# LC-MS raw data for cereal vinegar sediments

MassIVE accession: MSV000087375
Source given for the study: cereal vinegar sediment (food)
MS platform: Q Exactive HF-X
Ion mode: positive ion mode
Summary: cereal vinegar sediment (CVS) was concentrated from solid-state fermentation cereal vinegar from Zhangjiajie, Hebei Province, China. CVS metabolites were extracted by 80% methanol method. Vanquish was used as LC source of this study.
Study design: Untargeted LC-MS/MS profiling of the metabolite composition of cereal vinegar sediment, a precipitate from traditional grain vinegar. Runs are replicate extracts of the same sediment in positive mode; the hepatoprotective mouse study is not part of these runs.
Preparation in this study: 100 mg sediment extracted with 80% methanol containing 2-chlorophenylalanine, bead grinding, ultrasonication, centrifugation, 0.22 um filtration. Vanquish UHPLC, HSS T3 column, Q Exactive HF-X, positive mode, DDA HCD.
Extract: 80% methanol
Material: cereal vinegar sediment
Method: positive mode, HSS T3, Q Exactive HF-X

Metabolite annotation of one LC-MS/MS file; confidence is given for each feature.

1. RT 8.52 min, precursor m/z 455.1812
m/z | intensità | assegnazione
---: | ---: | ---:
70.0660 | 468 | C4H8N+
72.0816 | 146 | C4H10N+
86.0972 | 356 | C5H12N+
136.0761 | 136 | C8H10NO+
291.1354 | 148 | C15H19N2O4+
293.1276 | 182 | C15H19NO5+•
311.1405 | 377 | C18H19N2O3+
321.1256 | 139 | C19H17N2O3+
419.1591 | 129 | 
455.1842 | 999 | C24H27N2O7+ (precursor)
Result: Tentative composition C24H27N2O7+.

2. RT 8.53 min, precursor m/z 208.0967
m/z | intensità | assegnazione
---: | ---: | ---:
84.0451 | 73 | C4H6NO+
84.0816 | 84 | C5H10N+
84.9604 | 138 | 
112.0762 | 999 | C6H10NO+ (C5H4O2 lost)
134.0605 | 81 | C8H8NO+ (C3H6O2 lost)
140.0710 | 473 | C7H10NO2+ (C4H4O lost)
162.0554 | 166 | C9H8NO2+ (C2H6O lost)
180.0658 | 67 | C9H10NO3+ (C2H4 lost)
190.0863 | 68 | C11H12NO2+ (H2O lost)
208.0970 | 339 | C11H14NO3+ (precursor)
Result: The ion is C11H14NO3+.

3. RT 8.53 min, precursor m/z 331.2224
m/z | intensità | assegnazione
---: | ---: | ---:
70.0661 | 66 | C4H8N+
72.0817 | 103 | C4H10N+
86.0972 | 801 | C5H12N+
144.0659 | 88 | C6H10NO3+
147.0921 | 72 | C9H11N2+
181.1339 | 112 | C10H17N2O+
267.1725 | 71 | C14H23N2O3+ (C2H8O2 lost)
313.2133 | 999 | C16H29N2O4+ (H2O lost)
314.2151 | 74 | 
316.0919 | 62 | 
Result: C16H31N2O5+; most likely C16H30N2O5 as [M+H]+. No structure assigned.

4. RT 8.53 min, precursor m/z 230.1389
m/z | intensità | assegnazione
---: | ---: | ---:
70.0660 | 105 | C4H8N+
72.0816 | 285 | C4H10N+
86.0972 | 99 | C5H12N+
113.0604 | 999 | C6H9O2+
118.0869 | 146 | C5H12NO2+
194.0818 | 82 | 
202.0880 | 65 | 
203.1193 | 60 | 
212.1288 | 84 | C11H18NO3+ (H2O lost)
230.1396 | 517 | C11H20NO4+ (precursor)
Result: The ion is C11H20NO4+. Class: Carboxylic acids and derivatives.

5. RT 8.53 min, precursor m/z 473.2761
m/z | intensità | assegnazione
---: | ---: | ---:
70.0659 | 999 | C4H8N+
86.0972 | 218 | C5H12N+
116.0712 | 234 | C5H10NO2+
117.0749 | 88 | 
120.0814 | 203 | C8H10N+
126.0555 | 95 | C6H8NO2+
183.1498 | 471 | C10H19N2O+
211.1448 | 225 | C11H19N2O2+
263.1398 | 445 | C14H19N2O3+
360.1924 | 457 | C19H26N3O4+
Result: C25H37N4O5+; most likely C25H36N4O5 as [M+H]+. No structure assigned. Class: Polypeptides.
Candidates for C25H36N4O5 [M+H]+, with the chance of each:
0.12 CCC(C)C(N)C(=O)N1CCCC1C(=O)N1CCCC1C(=O)NC(Cc1ccccc1)C(=O)O (in silico)
0.06 CC(C)CC(N)C(=O)N1CCCC1C(=O)N1CCCC1C(=O)NC(Cc1ccccc1)C(=O)O (in silico)
0.82 not listed

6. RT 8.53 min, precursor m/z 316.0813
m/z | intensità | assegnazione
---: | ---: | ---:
84.0451 | 152 | C4H6NO+
95.0135 | 999 | C5H3O2+
109.0291 | 179 | C6H5O2+
140.0711 | 125 | 
187.0396 | 482 | C11H7O3+
192.0661 | 123 | C10H10NO3+
220.0613 | 212 | C11H10NO4+ (C5H4O2 lost)
248.0557 | 137 | C12H10NO5+ (C4H4O lost)
270.0776 | 182 | C15H12NO4+ (CH2O2 lost)
316.0835 | 152 | C16H14NO6+ (precursor)
Result: C16H14NO6+; most likely C16H13NO6 as [M+H]+. No structure assigned.

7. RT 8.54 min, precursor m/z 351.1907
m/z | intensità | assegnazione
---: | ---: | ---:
86.0972 | 295 | C5H12N+
121.0655 | 164 | C8H9O+
144.1024 | 205 | C7H14NO2+
146.0967 | 122 | C10H12N+
157.1341 | 211 | C8H17N2O+
158.1182 | 176 | C8H16NO2+
158.1374 | 167 | 
177.0553 | 265 | C10H9O3+
192.1024 | 999 | C11H14NO2+
305.1877 | 210 | C17H25N2O3+ (CH2O2 lost)
Result: C18H27N2O5+; most likely C18H26N2O5 as [M+H]+. No structure assigned. Class: Carboxylic acids and derivatives.

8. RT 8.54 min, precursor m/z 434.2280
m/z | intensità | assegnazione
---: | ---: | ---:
70.0660 | 999 | C4H8N+
86.0972 | 203 | C5H12N+
98.0611 | 88 | C5H8NO+
116.0713 | 112 | C5H10NO2+
120.0814 | 96 | C8H10N+
144.1024 | 611 | C7H14NO2+
156.0772 | 216 | C6H10N3O2+
245.1142 | 115 | C10H17N2O5+
263.1398 | 942 | C14H19N2O3+
434.2339 | 226 | C22H32N3O6+ (precursor)
Result: C22H32N3O6+; most likely C22H31N3O6 as [M+H]+. No structure assigned.

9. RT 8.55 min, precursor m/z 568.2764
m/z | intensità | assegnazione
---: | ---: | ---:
70.0660 | 811 | C4H8N+
72.0816 | 134 | C4H10N+
86.0972 | 152 | C5H12N+
116.0712 | 130 | C5H10NO2+
120.0813 | 298 | C8H10N+
169.1342 | 140 | C9H17N2O+
213.1241 | 999 | C10H17N2O3+
215.1399 | 155 | C10H19N2O3+
217.1345 | 131 | C13H17N2O+
245.1302 | 98 | C14H17N2O2+
Result: C29H38N5O7+; most likely C29H37N5O7 as [M+H]+. No structure assigned.
Candidates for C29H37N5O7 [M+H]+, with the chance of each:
0.21 O=C1CCC(C(=O)N2CCCC2C(=O)NC(Cc2ccccc2)C(=O)N2CCCC2C(=O)N2CCCC2C(=O)O)N1 (in silico)
0.79 not listed

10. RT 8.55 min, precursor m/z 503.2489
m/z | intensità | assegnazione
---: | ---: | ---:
70.0659 | 584 | C4H8N+
86.0972 | 80 | C5H12N+
116.0712 | 999 | C5H10NO2+
120.0813 | 666 | C8H10N+
194.1181 | 32 | 
198.1137 | 33 | 
213.0881 | 33 | 
241.0822 | 59 | C10H13N2O5+
263.1393 | 142 | C14H19N2O3+
279.1350 | 263 | C14H19N2O4+
Result: C25H35N4O7+; most likely C25H34N4O7 as [M+H]+. No structure assigned.

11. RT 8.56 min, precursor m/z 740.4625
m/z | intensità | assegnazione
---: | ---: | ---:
70.0660 | 201 | 
72.0812 | 30 | 
73.0653 | 28 | 
84.0449 | 37 | 
86.0973 | 89 | 
87.0450 | 167 | C4H7O2+
89.0604 | 999 | C4H9O2+
110.0712 | 34 | 
133.0863 | 438 | C6H13O3+
177.1122 | 64 | C8H17O4+
Result: The ion is C32H70NO17+. Class: Organooxygen compounds.

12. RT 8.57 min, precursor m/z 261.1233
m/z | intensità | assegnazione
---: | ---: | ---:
70.0659 | 721 | C4H8N+
86.0972 | 50 | 
98.0607 | 25 | C5H8NO+
120.0813 | 27 | 
121.0652 | 47 | 
136.0761 | 708 | C8H10NO+
215.1190 | 38 | 
233.1293 | 106 | C13H17N2O2+ (CO lost)
243.1136 | 127 | 
261.1244 | 999 | C14H17N2O3+ (precursor)
Result: Level 3: C14H16N2O3 | [M+H]+ | cyclo(tyrosyl-prolyl) or isomer | C1CCN2C(=O)C(Cc3ccc(O)cc3)N=C(O)C12

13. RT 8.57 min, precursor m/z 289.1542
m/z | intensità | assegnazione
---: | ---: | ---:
124.0397 | 112 | C6H6NO2+
144.1024 | 158 | C7H14NO2+
158.0604 | 137 | C10H8NO+
161.0603 | 100 | C10H9O2+
175.0872 | 91 | C10H11N2O+
229.0979 | 177 | C13H13N2O2+ (C3H8O lost)
243.1499 | 605 | C15H19N2O+ (CH2O2 lost)
244.0977 | 295 | C14H14NO3+ (C2H7N lost)
272.0922 | 122 | 
289.1556 | 999 | C16H21N2O3+ (precursor)
Result: C16H21N2O3+; most likely C16H20N2O3 as [M+H]+. No structure assigned.

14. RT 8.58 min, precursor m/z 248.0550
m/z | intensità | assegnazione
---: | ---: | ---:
81.0342 | 408 | C5H5O+
84.0451 | 923 | C4H6NO+
109.0291 | 964 | C6H5O2+
139.0758 | 631 | 
140.0346 | 999 | C6H6NO3+
187.0761 | 325 | 
192.0658 | 435 | C10H10NO3+ (C2O2 lost)
202.0516 | 368 | C11H8NO3+ (CH2O2 lost)
202.0869 | 706 | 
220.0611 | 561 | C11H10NO4+ (CO lost)
Result: C12H10NO5+; most likely C12H9NO5 as [M+H]+. No structure assigned.

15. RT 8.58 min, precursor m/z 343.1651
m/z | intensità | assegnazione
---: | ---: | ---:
70.0659 | 124 | C4H8N+
81.0342 | 999 | C5H5O+
86.0972 | 122 | C5H12N+
116.0711 | 130 | C5H10NO2+
150.0917 | 466 | C9H12NO+
181.0501 | 89 | C9H9O4+
232.0977 | 183 | C13H14NO3+
283.1084 | 141 | C16H15N2O3+ (C3H8O lost)
325.1560 | 95 | C19H21N2O3+ (H2O lost)
343.1651 | 293 | C19H23N2O4+ (precursor)
Result: The ion is C19H23N2O4+. Class: Carboxylic acids and derivatives.

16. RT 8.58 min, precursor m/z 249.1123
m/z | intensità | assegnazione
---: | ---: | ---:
145.0653 | 139 | C10H9O+
159.0810 | 178 | C11H11O+ (C3H6O3 lost)
161.0964 | 71 | C11H13O+ (C3H4O3 lost)
187.0759 | 210 | C12H11O2+ (C2H6O2 lost)
189.0552 | 80 | C11H9O3+ (C3H8O lost)
189.0914 | 124 | C12H13O2+ (C2H4O2 lost)
204.0777 | 79 | 
217.0506 | 107 | 
231.1029 | 80 | C14H15O3+ (H2O lost)
249.1122 | 999 | C14H17O4+ (precursor)
Result: The ion is best explained as C14H17O4+.

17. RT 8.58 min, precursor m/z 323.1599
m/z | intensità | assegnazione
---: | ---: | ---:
69.0707 | 105 | C5H9+
86.0971 | 438 | C5H12N+
96.0450 | 999 | C5H6NO+
130.0867 | 113 | C6H12NO2+
132.1022 | 397 | C6H14NO2+
140.1074 | 128 | C8H14NO+
164.1075 | 63 | C10H14NO+
182.1545 | 89 | C11H20NO+
277.1917 | 118 | 
323.1584 | 87 | C16H23N2O5+ (precursor)
Result: The ion is C16H23N2O5+. Another ion of the same compound would help confirm this.

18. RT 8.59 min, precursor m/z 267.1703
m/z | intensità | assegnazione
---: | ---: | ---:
70.0660 | 91 | C4H8N+
74.0607 | 29 | C3H8NO+
83.0500 | 45 | C5H7O+
142.1232 | 470 | C8H16NO+
152.1075 | 99 | C9H14NO+
165.1029 | 174 | C9H13N2O+
180.1024 | 27 | C10H14NO2+ (C4H9NO lost)
239.1760 | 36 | C13H23N2O2+ (CO lost)
249.1105 | 39 | 
267.1706 | 999 | C14H23N2O3+ (precursor)
Result: The ion is C14H23N2O3+. Class: Carboxylic acids and derivatives.

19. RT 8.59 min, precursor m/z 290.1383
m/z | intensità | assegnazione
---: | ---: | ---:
124.0399 | 520 | C6H6NO2+
161.0603 | 291 | C10H9O2+
216.1027 | 297 | C13H14NO2+ (C3H6O2 lost)
226.0870 | 306 | C14H12NO2+ (C2H8O2 lost)
232.0970 | 179 | C13H14NO3+ (C3H6O lost)
244.0974 | 999 | C14H14NO3+ (C2H6O lost)
248.0921 | 239 | C13H14NO4+ (C3H6 lost)
254.0820 | 243 | 
272.0929 | 402 | 
290.1404 | 465 | C16H20NO4+ (precursor)
Result: The ion is C16H20NO4+.

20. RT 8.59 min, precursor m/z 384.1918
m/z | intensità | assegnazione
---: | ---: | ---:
70.0659 | 434 | C4H8N+
72.0817 | 150 | C4H10N+
81.0341 | 135 | C5H5O+
86.0972 | 375 | C5H12N+
144.1023 | 230 | C7H14NO2+
147.0923 | 259 | C9H11N2+
192.1026 | 283 | C11H14NO2+
237.0852 | 168 | 
340.2026 | 185 | C20H26N3O2+ (CO2 lost)
384.1929 | 999 | C21H26N3O4+ (precursor)
Result: The ion is C21H26N3O4+. Another ion of the same compound would help confirm this.
